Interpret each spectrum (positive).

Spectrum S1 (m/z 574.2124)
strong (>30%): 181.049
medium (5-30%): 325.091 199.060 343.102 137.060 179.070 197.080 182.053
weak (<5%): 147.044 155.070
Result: C25H36NO14+; most likely C25H32O14 as [M+NH4]+. No structure assigned. Likely class: Tannins. Confidence 0.99. tR 170 s.
Assigned peaks: 137.060 C8H9O2+ | 147.044 C9H7O2+ | 179.070 C10H11O3+ | 181.049 C9H9O4+ | 197.080 C10H13O4+ | 199.060 C9H11O5+ | 325.091 C15H17O8+ | 343.102 C15H19O9+

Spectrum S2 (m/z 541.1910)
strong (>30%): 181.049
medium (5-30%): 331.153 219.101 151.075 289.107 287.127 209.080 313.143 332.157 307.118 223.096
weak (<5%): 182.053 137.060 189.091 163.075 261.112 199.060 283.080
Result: Formula C25H32O13 ([M+H]+), rings plus double bonds: 10. No structure assigned. tR 193 s.
Assigned peaks: 137.060 C8H9O2+ | 151.075 C9H11O2+ | 163.075 C10H11O2+ | 181.049 C9H9O4+ | 189.091 C12H13O2+ | 209.080 C11H13O4+ | 219.101 C13H15O3+ | 223.096 C12H15O4+ | 287.127 C17H19O4+ | 289.107 C16H17O5+ | 307.118 C16H19O6+ | 313.143 C19H21O4+ | 331.153 C19H23O5+

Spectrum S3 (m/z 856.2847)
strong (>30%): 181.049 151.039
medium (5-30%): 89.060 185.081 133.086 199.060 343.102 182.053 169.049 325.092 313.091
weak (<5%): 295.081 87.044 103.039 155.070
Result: C38H50NO21+; most likely C38H46O21 as [M+NH4]+. No structure assigned. Likely class: Tannins. Confidence 0.97. tR 221 s.
Assigned peaks: 87.044 C4H7O2+ | 89.060 C4H9O2+ | 133.086 C6H13O3+ | 151.039 C8H7O3+ | 169.049 C8H9O4+ | 181.049 C9H9O4+ | 185.081 C9H13O4+ | 199.060 C9H11O5+ | 295.081 C14H15O7+ | 313.091 C14H17O8+ | 325.092 C15H17O8+ | 343.102 C15H19O9+
Ranked candidates for C38H46O21 [M+NH4]+: COc1cc(C(=O)OCC2OC(Oc3cc(OC)c(OC)c(OC)c3)C(O)C(O)C2O)ccc1OC1OC(COC(=O)c2cc(OC)c(O)c(OC)c2)C(O)C(O)C1O (in silico): 0.11 | other: 0.89

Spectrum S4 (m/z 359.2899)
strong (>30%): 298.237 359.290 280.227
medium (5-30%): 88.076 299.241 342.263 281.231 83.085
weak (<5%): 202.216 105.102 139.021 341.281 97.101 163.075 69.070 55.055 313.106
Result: C19H39N2O4+; most likely C19H38N2O4 as [M+H]+. No structure assigned. Confidence 0.96. tR 296 s.
Assigned peaks: 83.085 C6H11+ | 88.076 C4H10NO+ | 105.102 C4H13N2O+ | 202.216 C12H28NO+ loss of C7H11NO3 | 280.227 C17H30NO2+ loss of C2H9NO2 | 298.237 C17H32NO3+ loss of C2H7NO | 342.263 C19H36NO4+ loss of NH3 | 359.290 C19H39N2O4+ precursor

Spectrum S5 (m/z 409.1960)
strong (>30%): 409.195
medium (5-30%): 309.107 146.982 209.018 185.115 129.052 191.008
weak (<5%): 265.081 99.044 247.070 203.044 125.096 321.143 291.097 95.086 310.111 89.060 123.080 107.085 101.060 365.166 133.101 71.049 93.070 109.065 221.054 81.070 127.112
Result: C16H35NaO8P+; most likely C16H35O8P as [M+Na]+. No structure assigned. Likely class: Organic phosphoric acids and derivatives. Confidence 0.94. tR 301 s.
Assigned peaks: 71.049 C4H7O+ | 81.070 C6H9+ | 89.060 C4H9O2+ | 93.070 C7H9+ | 95.086 C7H11+ | 99.044 C5H7O2+ | 101.060 C5H9O2+ | 107.085 C8H11+ | 109.065 C7H9O+ | 123.080 C8H11O+ | 125.096 C8H13O+ | 127.112 C8H15O+ | 129.052 C4H10NaO3+ | 133.101 C10H13+ | 146.982 C2H5NaO4P+ | 185.115 C8H18NaO3+ | 191.008 C4H9NaO5P+ | 203.044 C6H13NaO4P+ | 209.018 C4H11NaO6P+ | 221.054 C6H15NaO5P+ loss of C10H20O3 | 247.070 C8H17NaO5P+ loss of C8H18O3 | 265.081 C8H19NaO6P+ loss of C8H16O2 | 291.097 C10H21NaO6P+ loss of C6H14O2 | 309.107 C10H23NaO7P+ loss of C6H12O | 321.143 C12H27NaO6P+ loss of C4H8O2 | 409.195 C16H35NaO8P+ precursor
Ranked candidates for C16H35O8P [M+Na]+: CCCCOCCOP(=O)(OCCOCCO)OCCOCCCC (in silico): 0.14 | bis[2-(2-butoxyethoxy)ethyl] hydrogen phosphate, CCCCOCCOCCOP(=O)(O)OCCOCCOCCCC: 0.03 | other: 0.83

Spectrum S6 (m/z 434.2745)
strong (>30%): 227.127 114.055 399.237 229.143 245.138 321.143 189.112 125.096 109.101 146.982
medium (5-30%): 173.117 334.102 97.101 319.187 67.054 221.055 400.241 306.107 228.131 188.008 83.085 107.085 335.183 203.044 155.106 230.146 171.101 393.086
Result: Composition C21H40NO8+; not identified further. Confidence 0.97. tR 307 s.
Assigned peaks: 67.054 C5H7+ | 83.085 C6H11+ | 97.101 C7H13+ | 107.085 C8H11+ | 109.101 C8H13+ | 125.096 C8H13O+ | 155.106 C9H15O2+ | 171.101 C9H15O3+ | 173.117 C9H17O3+ | 189.112 C9H17O4+ | 227.127 C12H19O4+ | 229.143 C12H21O4+ | 245.138 C12H21O5+ loss of C9H19NO3 | 399.237 C21H35O7+ loss of H2O + NH3

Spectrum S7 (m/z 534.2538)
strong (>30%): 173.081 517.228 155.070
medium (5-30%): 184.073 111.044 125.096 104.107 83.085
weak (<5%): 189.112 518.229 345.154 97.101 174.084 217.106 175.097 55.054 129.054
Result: Composition C24H40NO12+; not identified further. Confidence 0.93. tR 320 s.
Assigned peaks: 83.085 C6H11+ | 111.044 C6H7O2+ | 125.096 C8H13O+ | 155.070 C8H11O3+ | 173.081 C8H13O4+ | 184.073 C9H12O4+• | 189.112 C9H17O4+ | 345.154 C16H25O8+ loss of C8H15NO4 | 517.228 C24H37O12+ loss of NH3

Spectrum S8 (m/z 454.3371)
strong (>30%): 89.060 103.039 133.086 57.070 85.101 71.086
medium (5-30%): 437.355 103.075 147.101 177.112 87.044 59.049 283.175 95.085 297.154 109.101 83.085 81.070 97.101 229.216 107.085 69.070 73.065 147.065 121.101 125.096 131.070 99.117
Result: C22H48NO8+; most likely C22H44O8 as [M+NH4]+. No structure assigned. Confidence 0.96. tR 395 s.
Assigned peaks: 57.070 C4H9+ | 59.049 C3H7O+ | 69.070 C5H9+ | 71.086 C5H11+ | 73.065 C4H9O+ | 81.070 C6H9+ | 83.085 C6H11+ | 85.101 C6H13+ | 87.044 C4H7O2+ | 89.060 C4H9O2+ | 95.085 C7H11+ | 97.101 C7H13+ | 99.117 C7H15+ | 103.039 C4H7O3+ | 103.075 C5H11O2+ | 107.085 C8H11+ | 109.101 C8H13+ | 121.101 C9H13+ | 125.096 C8H13O+ | 131.070 C6H11O3+ | 133.086 C6H13O3+ | 147.065 C6H11O4+ | 147.101 C7H15O3+ | 177.112 C8H17O4+ | 229.216 C14H29O2+ | 283.175 C12H27O7+ loss of C10H21NO | 297.154 C12H25O8+ loss of C10H23N
Ranked candidates for C22H44O8 [M+NH4]+: CCCCCCCCCCOCCOCCOCCOCCOCCOCC(=O)O: 0.24 | other: 0.76

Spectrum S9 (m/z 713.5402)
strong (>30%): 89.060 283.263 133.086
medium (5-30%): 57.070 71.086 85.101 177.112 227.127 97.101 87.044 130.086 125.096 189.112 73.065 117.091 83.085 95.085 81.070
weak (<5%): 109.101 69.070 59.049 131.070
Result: Composition C37H77O12+; not identified further. Likely class: Organooxygen compounds. Confidence 0.92. tR 499 s.
Assigned peaks: 57.070 C4H9+ | 69.070 C5H9+ | 71.086 C5H11+ | 73.065 C4H9O+ | 81.070 C6H9+ | 83.085 C6H11+ | 85.101 C6H13+ | 87.044 C4H7O2+ | 89.060 C4H9O2+ | 95.085 C7H11+ | 97.101 C7H13+ | 109.101 C8H13+ | 117.091 C6H13O2+ | 125.096 C8H13O+ | 133.086 C6H13O3+ | 177.112 C8H17O4+ | 189.112 C9H17O4+ | 227.127 C12H19O4+ | 283.263 C18H35O2+

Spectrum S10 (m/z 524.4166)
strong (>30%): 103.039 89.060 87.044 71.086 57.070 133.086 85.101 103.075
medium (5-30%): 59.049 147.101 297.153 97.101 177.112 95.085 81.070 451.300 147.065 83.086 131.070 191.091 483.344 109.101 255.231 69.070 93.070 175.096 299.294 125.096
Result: C27H58NO8+; most likely C27H54O8 as [M+NH4]+. No structure assigned. Likely class: Carboxylic acids and derivatives. Confidence 0.97. tR 502 s.
Assigned peaks: 57.070 C4H9+ | 59.049 C3H7O+ | 69.070 C5H9+ | 71.086 C5H11+ | 81.070 C6H9+ | 83.086 C6H11+ | 85.101 C6H13+ | 87.044 C4H7O2+ | 93.070 C7H9+ | 95.085 C7H11+ | 97.101 C7H13+ | 103.039 C4H7O3+ | 103.075 C5H11O2+ | 109.101 C8H13+ | 125.096 C8H13O+ | 131.070 C6H11O3+ | 147.065 C6H11O4+ | 147.101 C7H15O3+ | 175.096 C8H15O4+ | 191.091 C8H15O5+ | 255.231 C16H31O2+ | 297.153 C12H25O8+ | 299.294 C19H39O2+
Ranked candidates for C27H54O8 [M+NH4]+: CCCCCCCCCCCCCCCOCCOCCOCCOCCOCCOCC(=O)O: 0.24 | other: 0.76

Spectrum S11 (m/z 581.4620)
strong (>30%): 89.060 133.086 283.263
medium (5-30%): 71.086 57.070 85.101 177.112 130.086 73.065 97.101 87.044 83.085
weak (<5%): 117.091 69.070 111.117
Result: Composition C31H65O9+; not identified further. Confidence 1.00. tR 503 s.
Assigned peaks: 57.070 C4H9+ | 69.070 C5H9+ | 71.086 C5H11+ | 73.065 C4H9O+ | 83.085 C6H11+ | 85.101 C6H13+ | 87.044 C4H7O2+ | 97.101 C7H13+ | 117.091 C6H13O2+ | 283.263 C18H35O2+

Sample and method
Source given for the study: built environment
Mass spectrometer: Q Exactive
Study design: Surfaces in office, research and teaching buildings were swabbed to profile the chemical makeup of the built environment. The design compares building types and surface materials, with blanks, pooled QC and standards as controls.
Extract: 50% ethanol
Method: C18 positive ESI Q Exactive Plus
Surface location: floor_Office
Material: linoleum surface swab
Setting: research building
Dataset: Environmental metabolome of science and office buildings
